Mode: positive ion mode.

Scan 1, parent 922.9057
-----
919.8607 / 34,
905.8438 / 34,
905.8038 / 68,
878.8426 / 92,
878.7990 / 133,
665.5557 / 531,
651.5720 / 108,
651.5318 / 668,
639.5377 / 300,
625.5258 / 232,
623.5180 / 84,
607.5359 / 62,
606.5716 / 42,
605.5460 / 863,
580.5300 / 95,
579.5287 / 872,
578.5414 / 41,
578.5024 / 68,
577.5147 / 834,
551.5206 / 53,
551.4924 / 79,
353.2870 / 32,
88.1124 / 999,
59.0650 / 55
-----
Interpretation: No confident match or formula. RT 10.8 min.

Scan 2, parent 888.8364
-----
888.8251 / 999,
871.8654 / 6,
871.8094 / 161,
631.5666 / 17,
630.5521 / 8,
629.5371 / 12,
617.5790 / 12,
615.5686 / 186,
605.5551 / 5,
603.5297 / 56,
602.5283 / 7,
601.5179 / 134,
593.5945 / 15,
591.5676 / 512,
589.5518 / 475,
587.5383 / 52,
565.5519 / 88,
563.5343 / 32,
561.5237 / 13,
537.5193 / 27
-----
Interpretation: Best ion formula, uncertain: C57H110NO5+. RT 11.1 min.
Fragment ions: 871.8094 = C57H107O5+ (NH3 lost) | 615.5686 = C41H75O3+ | 591.5676 = C39H75O3+ | 589.5518 = C39H73O3+ | 587.5383 = C39H71O3+ | 565.5519 = C37H73O3+

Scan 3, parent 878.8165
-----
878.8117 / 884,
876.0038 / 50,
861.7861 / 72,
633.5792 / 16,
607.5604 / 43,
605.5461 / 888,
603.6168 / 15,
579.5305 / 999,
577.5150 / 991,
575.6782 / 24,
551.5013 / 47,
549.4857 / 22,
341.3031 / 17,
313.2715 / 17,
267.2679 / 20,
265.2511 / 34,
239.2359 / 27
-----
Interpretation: triacylglycerol; TG 52:1; C55H104O6; [M+NH4]+. Sum composition; the individual chains are not resolved. RT 10.8 min.
Fragment ions: 878.8117 = C55H108NO6+ (precursor) | 861.7861 = C55H105O6+ (NH3 lost) | 605.5461 = C39H73O4+ | 579.5305 = C37H71O4+ | 577.5150 = C37H69O4+ | 551.5013 = C35H67O4+

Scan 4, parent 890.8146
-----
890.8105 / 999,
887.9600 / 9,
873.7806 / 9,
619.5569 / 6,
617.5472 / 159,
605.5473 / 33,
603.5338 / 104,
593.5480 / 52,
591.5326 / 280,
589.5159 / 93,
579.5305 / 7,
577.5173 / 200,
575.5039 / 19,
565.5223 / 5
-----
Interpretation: Level 3: TG 53:2 | C56H104O6 | [M+NH4]+. RT 10.8 min.
Fragment ions: 890.8105 = C56H108NO6+ (precursor) | 617.5472 = C40H73O4+ | 605.5473 = C39H73O4+ | 603.5338 = C39H71O4+ | 593.5480 = C38H73O4+ | 591.5326 = C38H71O4+ | 589.5159 = C38H69O4+ | 577.5173 = C37H69O4+ | 575.5039 = C37H67O4+

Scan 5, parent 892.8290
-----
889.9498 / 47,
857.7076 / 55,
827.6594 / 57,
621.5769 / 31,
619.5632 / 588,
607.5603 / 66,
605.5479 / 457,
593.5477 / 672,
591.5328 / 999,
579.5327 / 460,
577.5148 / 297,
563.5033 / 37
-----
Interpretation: Level 3: TG 53:1 | C56H106O6 | [M+NH4]+. RT 11.0 min.
Fragment ions: 619.5632 = C40H75O4+ | 605.5479 = C39H73O4+ | 593.5477 = C38H73O4+ | 591.5328 = C38H71O4+ | 579.5327 = C37H71O4+

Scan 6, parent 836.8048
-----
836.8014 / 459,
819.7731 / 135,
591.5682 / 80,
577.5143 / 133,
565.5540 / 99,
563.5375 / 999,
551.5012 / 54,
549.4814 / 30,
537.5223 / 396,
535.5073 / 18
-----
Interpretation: Best ion formula, uncertain: C53H106NO5+. RT 11.0 min.
Fragment ions: 836.8014 = C53H106NO5+ (precursor) | 591.5682 = C39H75O3+ | 565.5540 = C37H73O3+ | 563.5375 = C37H71O3+ | 551.5012 = C35H67O4+ | 537.5223 = C35H69O3+

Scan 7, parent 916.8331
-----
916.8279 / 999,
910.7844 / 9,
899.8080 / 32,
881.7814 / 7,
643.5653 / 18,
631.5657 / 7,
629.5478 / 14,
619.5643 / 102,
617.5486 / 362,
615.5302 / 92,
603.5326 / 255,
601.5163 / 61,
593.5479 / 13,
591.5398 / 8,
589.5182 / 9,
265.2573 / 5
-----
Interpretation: [M+NH4]+ of TG 55:3, C58H106O6 (rule-based lipid annotation). RT 10.8 min.
Fragment ions: 916.8279 = C58H110NO6+ (precursor) | 899.8080 = C58H107O6+ (NH3 lost) | 643.5653 = C42H75O4+ | 619.5643 = C40H75O4+ | 617.5486 = C40H73O4+ | 603.5326 = C39H71O4+ | 601.5163 = C39H69O4+

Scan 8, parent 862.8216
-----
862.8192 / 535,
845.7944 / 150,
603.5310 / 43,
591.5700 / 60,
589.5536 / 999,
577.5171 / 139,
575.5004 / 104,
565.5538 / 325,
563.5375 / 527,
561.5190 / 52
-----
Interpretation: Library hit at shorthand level: TG O-52:2 | C55H104O5 | [M+NH4]+. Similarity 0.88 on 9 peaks. RT 11.0 min.
Fragment ions: 862.8192 = C55H108NO5+ (precursor) | 845.7944 = C55H105O5+ (NH3 lost) | 589.5536 = C39H73O3+ | 577.5171 = C37H69O4+ | 565.5538 = C37H73O3+ | 563.5375 = C37H71O3+

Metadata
Organism: Homo sapiens
Study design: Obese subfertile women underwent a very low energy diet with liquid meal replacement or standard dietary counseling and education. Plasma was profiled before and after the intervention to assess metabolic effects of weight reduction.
Material: plasma
Study: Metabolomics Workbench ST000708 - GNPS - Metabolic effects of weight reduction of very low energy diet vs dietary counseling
Keywords: Metabolomics Workbench, ST000708, MS analysis
Accession: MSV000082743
